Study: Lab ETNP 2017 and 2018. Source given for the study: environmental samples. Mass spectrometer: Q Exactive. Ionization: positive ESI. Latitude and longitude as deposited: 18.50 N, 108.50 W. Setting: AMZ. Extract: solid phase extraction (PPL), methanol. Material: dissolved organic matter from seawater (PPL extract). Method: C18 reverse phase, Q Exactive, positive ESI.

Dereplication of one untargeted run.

Spectrum(spectrum_id="F1", z="1+", rt_s=599, pepmass=285.1699, peaks=[(95.0856,17,"C7H11+"),(97.0649,16,"C6H9O+"),(109.0649,16,"C7H9O+"),(111.0805,33,"C7H11O+"),(121.1012,9,"C9H13+"),(123.0806,12,"C8H11O+"),(137.1326,10,"C10H17+"),(139.0755,18,"C8H11O2+"),(141.0911,22,"C8H13O2+"),(151.0756,30,"C9H11O2+"),(165.1275,15,"C11H17O+"),(167.1068,100,"C10H15O2+"),(169.0861,65,"C9H13O3+"),(179.1432,63,"C12H19O+"),(197.1536,27,"C12H21O2+ (C3H4O3 lost)"),(207.1381,27,"C13H19O2+ (C2H6O3 lost)"),(211.1330,62,"C12H19O3+ (C3H6O2 lost)"),(225.1484,41,"C13H21O3+ (C2H4O2 lost)"),(239.1626,9),(252.9863,10),(253.1435,27,"C14H21O4+ (CH4O lost)"),(267.1588,55,"C15H23O4+ (H2O lost)")])
Result: Ion formula C15H25O5+; adduct and structure open. (p = 0.99)

Spectrum(spectrum_id="F2", z="1+", rt_s=604, pepmass=419.2794, peaks=[(81.0701,3,"C6H9+"),(83.0130,2,"C4H3O2+"),(93.0700,2,"C7H9+"),(95.0494,2,"C6H7O+"),(95.0856,3,"C7H11+"),(97.1014,4,"C7H13+"),(107.0858,3,"C8H11+"),(121.1014,2,"C9H13+"),(123.1167,2,"C9H15+"),(125.0963,4,"C8H13O+"),(135.0808,2,"C9H11O+"),(137.0962,2,"C9H13O+"),(151.1115,2,"C10H15O+"),(153.1271,3,"C10H17O+"),(181.1224,26,"C11H17O2+"),(209.1172,39,"C12H17O3+"),(211.1700,3,"C13H23O2+"),(221.1540,2,"C14H21O2+"),(265.1451,2),(321.1687,7,"C18H25O5+ (C7H14 lost)"),(401.2317,2),(419.2800,100,"precursor")])
Result: Ion formula C25H39O5+; adduct and structure open. Class: Prenol lipids. (p = 1.00)

Spectrum(spectrum_id="F3", z="1+", rt_s=605, pepmass=321.2638, peaks=[(81.0701,31,"C6H9+"),(89.0597,100),(95.0857,38,"C7H11+"),(105.0701,29,"C8H9+"),(107.0856,51,"C8H11+"),(109.1013,51,"C8H13+"),(119.0856,47,"C9H11+"),(121.1013,47,"C9H13+"),(123.0804,36,"C8H11O+"),(133.0858,42),(133.1016,33,"C10H13+"),(135.1167,34,"C10H15+"),(145.1015,35,"C11H13+"),(147.1173,29,"C11H15+"),(159.1172,33,"C12H15+"),(163.1120,29,"C11H15O+"),(187.1126,31),(191.1436,44),(219.1388,88),(275.2009,33),(303.1959,84),(303.2317,33)])
Result: C17H37O5+; most likely C17H36O5 as [M+H]+. No structure assigned. Class: Organooxygen compounds. (p = 0.96).
Candidates for C17H36O5 [M+H]+, with the chance of each: 20% 2-[2-[2-(2-nonoxyethoxy)ethoxy]ethoxy]ethanol, CCCCCCCCCOCCOCCOCCOCCO; 80% other

Spectrum(spectrum_id="F4", z="1+", rt_s=607, pepmass=335.2210, peaks=[(81.0701,9,"C6H9+"),(93.0701,6,"C7H9+"),(95.0856,15,"C7H11+"),(107.0856,9,"C8H11+"),(109.0650,6,"C7H9O+"),(109.1013,10,"C8H13+"),(119.0858,5,"C9H11+"),(121.1012,8,"C9H13+"),(123.0806,7,"C8H11O+"),(123.1169,9,"C9H15+"),(135.0807,6,"C9H11O+"),(145.1017,5,"C11H13+"),(147.1168,6,"C11H15+"),(159.1172,7,"C12H15+"),(161.1327,5,"C12H17+"),(173.1328,6,"C13H17+"),(187.0103,9),(299.2010,11,"C20H27O2+ (2 H2O lost)"),(317.1379,5),(317.1749,6),(317.2089,13),(335.2200,100,"precursor")])
Result: Ion formula C20H31O4+; adduct and structure open. (p = 0.99)

Spectrum(spectrum_id="F5", z="1+", rt_s=616, pepmass=518.3217, peaks=[(86.0966,16,"C5H12N+"),(95.0858,4,"C7H11+"),(104.1070,100,"C5H14NO+"),(146.9816,18,"C2H5NaO4P+"),(313.2733,8,"C19H37O3+"),(459.2486,62,"C21H41NaO7P+ (C3H9N lost)"),(518.3254,23,"precursor")])
Result: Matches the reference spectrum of LPC 16:0: C24H50NO7P, ion [M+Na]+.

Spectrum(spectrum_id="F6", z="1+", rt_s=617, pepmass=271.2267, peaks=[(81.0700,55,"C6H9+"),(83.0857,47,"C6H11+"),(93.0698,14,"C7H9+"),(95.0856,100,"C7H11+"),(97.1012,43,"C7H13+"),(107.0855,12,"C8H11+"),(109.1013,65,"C8H13+"),(111.1169,21,"C8H15+"),(119.0855,12,"C9H11+"),(121.1011,25,"C9H13+"),(123.1167,32,"C9H15+"),(133.1011,18,"C10H13+"),(135.1169,33,"C10H15+"),(137.1326,11,"C10H17+"),(147.1170,12,"C11H15+"),(151.1477,9,"C11H19+"),(161.1320,13),(189.1638,9,"C14H21+ (C2H10O3 lost)"),(207.2106,17,"C15H27+ (CH2O2 + H2O lost)"),(217.1952,24,"C16H25+ (3 H2O lost)"),(235.2056,18,"C16H27O+ (2 H2O lost)"),(271.2284,40,"precursor")])
Result: Level 3: related to the [M+H]+ ion of Neodihydroprotolichesterinic acid, CC1C(=O)OC(CCCCCCCCCC(C)(C)C)C1C(=O)O, with -C3H4O (-56.0262 Da). 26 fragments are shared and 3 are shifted. So [M+H]+ of C16H30O3. Treat the relationship as a lead only.

Spectrum(spectrum_id="F7", z="1+", rt_s=618, pepmass=241.2162, peaks=[(79.0544,4,"C6H7+"),(81.0700,29,"C6H9+"),(83.0857,15,"C6H11+"),(85.0649,3,"C5H9O+"),(93.0699,10,"C7H9+"),(95.0855,25,"C7H11+"),(97.1012,9,"C7H13+"),(99.0804,2,"C6H11O+"),(107.0855,10,"C8H11+"),(109.1012,30,"C8H13+"),(111.1169,3,"C8H15+"),(121.1012,10,"C9H13+"),(123.1168,18,"C9H15+"),(127.1117,2),(135.1168,14),(137.1324,2,"C10H17+"),(141.1274,1),(149.1325,12),(163.1481,5,"C12H19+ (C3H10O2 lost)"),(200.2005,1),(205.1952,5,"C15H25+ (2 H2O lost)"),(241.2162,100,"precursor")])
Result: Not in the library, but it fragments like FA 20:2 offset by -68.0626 = -C5H8. (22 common, 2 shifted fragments) Likely C15H28O2, observed as [M+H]+. The scaffold is a hypothesis.

Spectrum(spectrum_id="F8", z="1+", rt_s=619, pepmass=306.2403, peaks=[(79.0542,7,"C6H7+"),(81.0700,13,"C6H9+"),(83.0856,9,"C6H11+"),(91.8717,5),(93.0700,5,"C7H9+"),(95.0855,17,"C7H11+"),(107.0858,10,"C8H11+"),(109.0647,6,"C7H9O+"),(109.1010,11,"C8H13+"),(121.1014,8,"C9H13+"),(123.1167,8,"C9H15+"),(147.0662,5),(167.9942,6),(187.1505,5),(204.0046,5),(221.1564,5),(226.9934,10),(277.8814,10),(288.2024,8),(289.2180,6),(289.2507,11),(306.2416,100,"precursor")])
Result: Ion formula C17H33NNaO2+; adduct and structure open. Another ion of the same compound would help confirm this. (p = 0.98)

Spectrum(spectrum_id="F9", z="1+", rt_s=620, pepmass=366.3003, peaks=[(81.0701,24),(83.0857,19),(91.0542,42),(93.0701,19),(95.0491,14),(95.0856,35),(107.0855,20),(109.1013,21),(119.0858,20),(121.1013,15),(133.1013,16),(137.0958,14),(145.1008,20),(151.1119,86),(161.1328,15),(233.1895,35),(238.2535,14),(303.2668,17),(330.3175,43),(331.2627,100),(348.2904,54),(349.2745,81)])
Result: Unassigned.

Spectrum(spectrum_id="F10", z="1+", rt_s=620, pepmass=195.1742, peaks=[(81.0701,2,"C6H9+"),(83.0494,3,"C5H7O+"),(89.0598,4),(93.0700,3,"C7H9+"),(95.0492,7,"C6H7O+"),(95.0855,4,"C7H11+"),(97.0649,3,"C6H9O+ (C7H14 lost)"),(97.1013,2,"C7H13+ (C6H10O lost)"),(107.0856,5,"C8H11+ (C5H12O lost)"),(109.1013,5,"C8H13+ (C5H10O lost)"),(111.0805,6,"C7H11O+ (C6H12 lost)"),(121.1013,4,"C9H13+ (C4H10O lost)"),(125.0962,29,"C8H13O+ (C5H10 lost)"),(135.1170,2,"C10H15+ (C3H8O lost)"),(136.0475,2),(139.1118,22,"C9H15O+ (C4H8 lost)"),(149.0599,2),(149.1325,3,"C11H17+ (C2H6O lost)"),(167.0704,7),(167.1430,2,"C11H19O+ (C2H4 lost)"),(177.1640,2,"C13H21+ (H2O lost)"),(195.1744,100,"precursor")])
Result: C13H23O+; most likely C13H22O as [M+H]+. No structure assigned. (p = 0.97)

Spectrum(spectrum_id="F11", z="1+", rt_s=623, pepmass=203.1065, peaks=[(105.0698,5,"C8H9+ (C5H6O2 lost)"),(119.0855,5,"C9H11+ (C4H4O2 lost)"),(133.1011,5,"C10H13+ (C3H2O2 lost)"),(157.1012,9,"C12H13+ (CH2O2 lost)"),(161.0961,100,"C11H13O+ (C2H2O lost)"),(161.1320,4),(170.1089,18),(175.1117,18,"C12H15O+ (CO lost)"),(185.1324,42),(203.1068,60,"precursor")])
Result: Ion formula C13H15O2+; adduct and structure open. (p = 1.00)

Spectrum(spectrum_id="F12", z="1+", rt_s=624, pepmass=161.0960, peaks=[(79.0544,1,"C6H7+ (C5H6O lost)"),(91.0543,5,"C7H7+ (C4H6O lost)"),(93.0699,2,"C7H9+ (C4H4O lost)"),(105.0699,26,"C8H9+ (C3H4O lost)"),(115.0542,1,"C9H7+ (C2H6O lost)"),(117.0697,1,"C9H9+ (C2H4O lost)"),(118.0778,1),(119.0855,6,"C9H11+ (C2H2O lost)"),(121.0644,4,"C8H9O+ (C3H4 lost)"),(128.0619,2),(131.0857,3,"C10H11+ (CH2O lost)"),(133.0648,3),(133.1012,24,"C10H13+ (CO lost)"),(143.0857,1,"C11H11+ (H2O lost)"),(145.0648,1,"C10H9O+ (CH4 lost)"),(146.0727,8,"C10H10O+•"),(161.0961,100,"precursor")])
Result: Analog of 4-Phenyl-3-buten-2-one (CC(=O)C=Cc1ccccc1); mass difference +14.0157, +CH2. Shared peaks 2, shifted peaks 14. Ion C11H13O+, neutral C11H12O. Suggests one more CH2 (methylated form or homolog). The scaffold is a hypothesis. Possibly an in-source product of F11.

Spectrum(spectrum_id="F13", z="1+", rt_s=629, pepmass=392.3134, peaks=[(95.0858,1,"C7H11+"),(109.1008,1),(128.1435,1,"C8H18N+"),(149.0235,17),(150.0268,8),(167.0345,1),(236.1623,32,"C12H23NNaO2+"),(250.1780,5,"C13H25NNaO2+"),(264.1939,8,"C14H27NNaO2+"),(392.3143,100,"precursor")])
Result: Ion formula C22H43NNaO3+; adduct and structure open. Another ion of the same compound would help confirm this. (p = 0.92)

Spectrum(spectrum_id="F14", z="1+", rt_s=634, pepmass=255.2318, peaks=[(79.0544,3,"C6H7+"),(81.0700,26,"C6H9+"),(83.0857,14,"C6H11+"),(85.0649,3,"C5H9O+"),(93.0699,7,"C7H9+"),(95.0855,29,"C7H11+"),(97.1012,11,"C7H13+"),(99.0805,3,"C6H11O+"),(107.0856,8,"C8H11+"),(109.1012,17,"C8H13+"),(111.1168,3,"C8H15+"),(121.1012,9,"C9H13+"),(123.1168,13,"C9H15+"),(135.1168,11,"C10H15+"),(137.1324,7,"C10H17+"),(149.1326,7),(163.1483,5),(177.1639,3,"C13H21+ (C3H10O2 lost)"),(195.1388,3),(214.2167,6),(219.2113,4,"C16H27+ (2 H2O lost)"),(255.2319,100,"precursor")])
Result: Ion formula C16H31O2+; adduct and structure open. (p = 1.00)

Spectrum(spectrum_id="F15", z="1+", rt_s=635, pepmass=366.3003, peaks=[(81.0700,22,"C6H9+"),(83.0854,12,"C6H11+"),(89.0598,14),(91.0545,14,"C7H7+"),(93.0700,14,"C7H9+"),(95.0493,14,"C6H7O+"),(95.0855,18,"C7H11+"),(105.0700,8,"C8H9+"),(107.0856,9,"C8H11+"),(109.1013,17,"C8H13+"),(121.1015,12,"C9H13+"),(127.1118,22,"C8H15O+"),(145.1013,9,"C11H13+"),(179.1428,14,"C12H19O+"),(195.1223,9),(265.1802,8,"C16H25O3+"),(303.2685,44,"C21H35O+ (CH5NO2 lost)"),(321.2790,18,"C21H37O2+ (CH3NO lost)"),(331.2635,41,"C22H35O2+ (H2O + NH3 lost)"),(348.2889,11,"C22H38NO2+ (H2O lost)"),(349.2734,100,"C22H37O3+ (NH3 lost)"),(366.3003,21,"precursor")])
Result: Ion formula C22H40NO3+; adduct and structure open. (p = 1.00)

Spectrum(spectrum_id="F16", z="1+", rt_s=639, pepmass=217.1587, peaks=[(80.9480,1),(119.0856,2,"C9H11+ (C6H10O lost)"),(133.1012,3,"C10H13+ (C5H8O lost)"),(143.0856,2,"C11H11+ (C4H10O lost)"),(145.1013,1,"C11H13+ (C4H8O lost)"),(156.0934,2),(157.1012,6,"C12H13+ (C3H8O lost)"),(159.1168,3,"C12H15+ (C3H6O lost)"),(161.0961,3,"C11H13O+ (C4H8 lost)"),(170.1090,3,"C13H14+•"),(171.1169,19,"C13H15+ (C2H6O lost)"),(173.1324,3,"C13H17+ (C2H4O lost)"),(175.1118,1,"C12H15O+ (C3H6 lost)"),(175.1481,2,"C13H19+ (C2H2O lost)"),(184.1248,3,"C14H16+•"),(199.1481,16,"C15H19+ (H2O lost)"),(217.1589,100,"precursor")])
Result: Ion formula C15H21O+; adduct and structure open. (p = 1.00)

Spectrum(spectrum_id="F17", z="1+", rt_s=647, pepmass=221.1536, peaks=[(83.0857,25,"C6H11+"),(95.0856,12,"C7H11+"),(107.0856,27,"C8H11+"),(109.0648,16,"C7H9O+"),(109.1013,50,"C8H13+"),(111.0805,84,"C7H11O+"),(119.0856,21,"C9H11+"),(121.0648,44,"C8H9O+"),(121.1013,17,"C9H13+"),(123.0805,17,"C8H11O+ (C6H10O lost)"),(123.1168,12,"C9H15+ (C5H6O2 lost)"),(133.1013,27,"C10H13+ (C4H8O2 lost)"),(135.0803,17,"C9H11O+ (C5H10O lost)"),(135.1168,14,"C10H15+ (C4H6O2 lost)"),(137.0961,75,"C9H13O+ (C5H8O lost)"),(151.1118,18,"C10H15O+ (C4H6O lost)"),(153.0911,46,"C9H13O2+ (C5H8 lost)"),(165.0911,60,"C10H13O2+ (C4H8 lost)"),(175.1482,63,"C13H19+ (CH2O2 lost)"),(193.1588,100,"C13H21O+ (CO lost)"),(203.1431,15,"C14H19O+ (H2O lost)"),(221.1542,77,"precursor")])
Result: Ion formula C14H21O2+; adduct and structure open. (p = 1.00)

Spectrum(spectrum_id="F18", z="1+", rt_s=648, pepmass=223.2057, peaks=[(81.0701,5,"C6H9+"),(83.0493,5,"C5H7O+"),(83.0858,8,"C6H11+"),(93.0698,4,"C7H9+"),(95.0854,6,"C7H11+"),(97.0649,7,"C6H9O+"),(107.0855,7,"C8H11+"),(109.1017,6,"C8H13+"),(111.0804,10,"C7H11O+"),(121.1012,7,"C9H13+"),(125.0961,18,"C8H13O+ (C7H14 lost)"),(135.1170,5,"C10H15+ (C5H12O lost)"),(139.1119,23,"C9H15O+ (C6H12 lost)"),(149.0238,10),(149.1324,4,"C11H17+ (C4H10O lost)"),(153.1275,11,"C10H17O+ (C5H10 lost)"),(164.0819,7),(167.1431,4,"C11H19O+ (C4H8 lost)"),(177.0547,3),(205.1956,4,"C15H25+ (H2O lost)"),(208.1414,14),(223.2058,100,"precursor")])
Result: C15H27O+; most likely C15H26O as [M+H]+. No structure assigned. (p = 0.96)

Spectrum(spectrum_id="F19", z="1+", rt_s=652, pepmass=560.4155, peaks=[(75.0021,4),(85.1012,28,"C6H13+"),(87.0442,6,"C4H7O2+"),(89.0598,100),(93.0696,5,"C7H9+"),(113.9111,5),(121.0650,30,"C8H9O+"),(123.0802,6,"C8H11O+"),(128.0399,5),(133.0860,51),(147.0806,10,"C10H11O+"),(149.0963,9,"C10H13O+"),(163.1126,7,"C11H15O+"),(165.0913,22,"C10H13O2+"),(177.1122,13),(209.1175,12,"C12H17O3+"),(261.2222,18,"C18H29O+"),(272.0591,5),(305.2485,29,"C20H33O2+"),(403.0785,6),(403.2337,10,"C20H35O8+"),(543.3912,15)])
Result: C30H58NO8+; most likely C30H54O8 as [M+NH4]+. No structure assigned. (p = 0.98)

Spectrum(spectrum_id="F20", z="1+", rt_s=660, pepmass=394.3164, peaks=[(85.1013,25,"C6H13+"),(89.0598,100,"C4H9O2+"),(97.1011,3),(107.0703,11,"C4H11O3+"),(117.0547,4),(117.0905,3),(133.0860,57,"C6H13O3+"),(149.0231,18),(151.0968,8,"C6H15O4+"),(177.1122,12,"C8H17O4+"),(195.1228,72,"C8H19O5+"),(223.1179,3),(349.2939,12,"C19H41O5+ (CH3NO lost)"),(377.3259,29)])
Result: C20H44NO6+; most likely C20H40O6 as [M+NH4]+. No structure assigned. Class: Carboxylic acids and derivatives. (p = 0.92).
Candidates for C20H40O6 [M+NH4]+, with the chance of each: 11% CCCCCCCCCCCOCCOCCOCCOCCOC=O (in silico); 3% CCCCCCCCC=COCCOCCOCCOCCOCCO (in silico); 86% other

Spectrum(spectrum_id="F21", z="1+", rt_s=665, pepmass=534.3423, peaks=[(95.0856,6,"C7H11+"),(97.0649,5,"C6H9O+"),(108.9373,4),(109.1012,5,"C8H13+"),(123.0801,6,"C8H11O+"),(153.0548,10,"C8H9O3+"),(181.0497,8,"C9H9O4+"),(191.1067,4,"C12H15O2+"),(201.0922,4),(209.1174,80,"C12H17O3+"),(219.1008,6,"C13H15O3+"),(237.1122,100,"C13H17O4+"),(265.1780,5),(293.1743,22,"C17H25O4+"),(374.2238,4),(461.2528,25,"C26H37O7+ (C4H11N lost)"),(517.3166,34,"C30H45O7+ (NH3 lost)")])
Result: C30H48NO7+; most likely C30H44O7 as [M+NH4]+. No structure assigned. (p = 0.93)

Spectrum(spectrum_id="F22", z="1+", rt_s=682, pepmass=452.3945, peaks=[(83.0856,4),(85.1013,19,"C6H13+"),(89.0598,100),(97.1011,6,"C7H13+"),(107.0702,4,"C4H11O3+"),(111.1170,3),(133.0860,54),(140.0376,64),(151.0967,3),(177.1122,9),(239.1490,21,"C10H23O6+"),(285.2816,3),(313.2530,8),(435.3683,24,"C24H51O6+ (NH3 lost)")])
Result: C24H54NO6+; most likely C24H50O6 as [M+NH4]+. No structure assigned. Class: Organooxygen compounds. (p = 0.97).
Candidates for C24H50O6 [M+NH4]+, with the chance of each: 46% CCCCCCCCCCCCCCOCCOCCOCCOCCOCCO; 54% other

Spectrum(spectrum_id="F23", z="1+", rt_s=688, pepmass=436.3633, peaks=[(77.0598,9,"C3H9O2+"),(87.0442,100,"C4H7O2+"),(89.0599,20),(95.0857,8,"C7H11+"),(99.0440,8,"C5H7O2+"),(103.0754,28,"C5H11O2+"),(133.0860,7),(163.0967,70,"C7H15O4+"),(171.0756,6)])
Result: Ion formula probably C23H50NO6+. (p = 0.54)

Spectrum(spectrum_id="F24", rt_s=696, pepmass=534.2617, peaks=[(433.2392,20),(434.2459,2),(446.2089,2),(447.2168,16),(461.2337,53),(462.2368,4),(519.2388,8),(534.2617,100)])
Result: No confident match or formula.

Spectrum(spectrum_id="F25", z="1+", rt_s=717, pepmass=563.4662, peaks=[(111.0441,5,"C6H7O2+"),(153.0544,10,"C8H9O3+"),(181.0500,9,"C9H9O4+"),(181.1225,3),(191.1065,7,"C12H15O2+"),(209.1173,100,"C12H17O3+"),(219.1022,5,"C13H15O3+"),(237.1122,96,"C13H17O4+"),(237.1365,5),(293.1745,9,"C17H25O4+"),(507.4034,3)])
Result: C35H63O5+; most likely C35H62O5 as [M+H]+. No structure assigned. (p = 0.97)
